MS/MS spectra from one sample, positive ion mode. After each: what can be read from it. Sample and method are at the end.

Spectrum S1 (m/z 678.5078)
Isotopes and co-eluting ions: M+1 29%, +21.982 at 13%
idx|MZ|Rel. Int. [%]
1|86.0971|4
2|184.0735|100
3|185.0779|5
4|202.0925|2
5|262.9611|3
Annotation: Fragments are those of a phosphatidylcholine. Mass fits PC 28:0, C36H72NO8P, as [M+H]+. Retention 7.4 min. CE 25.
Annotated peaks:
  m/z 184.0735 C5H15NO4P+
  m/z 86.0971 C5H12N+

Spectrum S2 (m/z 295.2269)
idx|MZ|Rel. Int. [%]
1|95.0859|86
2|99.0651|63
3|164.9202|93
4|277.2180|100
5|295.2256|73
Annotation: Ion formula C18H31O3+; adduct and structure open. Retention 7.4 min. CE 25.
Annotated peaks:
  m/z 295.2256 precursor
  m/z 277.2180 C18H29O2+ (loss of H2O)
  m/z 95.0859 C7H11+

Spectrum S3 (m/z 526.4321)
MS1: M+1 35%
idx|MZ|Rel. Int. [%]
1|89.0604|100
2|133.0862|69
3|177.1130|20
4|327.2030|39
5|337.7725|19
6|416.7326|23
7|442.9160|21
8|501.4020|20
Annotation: Likely formula C27H56O8 ([M+NH4]+, ion C27H60NO8+). Likely class: Organooxygen compounds. Retention 7.5 min. CE 25.
Annotated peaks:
  m/z 327.2030 C14H31O8+ (loss of C13H29N)
Chance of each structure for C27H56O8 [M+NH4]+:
  0.19 CCCCCCCCCCCCCOCCOCCOCCOCCOCCOCCOCCO
  0.10 CCCCCCCCCCCC(C)OCCOCCOCCOCCOCCOCCOCCO (in silico)
  0.71 other

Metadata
Organism: Homo sapiens
Mass spectrometer: Thermo Q Exactive Orbitrap
Sample: a blank or control run
Sample metadata: extract: methanol-chloroform lipid extraction; method: positive ion mode; medium: DMEM with 10% fetal bovine serum; material: renal cancer cells; strain: RCC4; genotype: control shRNA (shNC)
Title: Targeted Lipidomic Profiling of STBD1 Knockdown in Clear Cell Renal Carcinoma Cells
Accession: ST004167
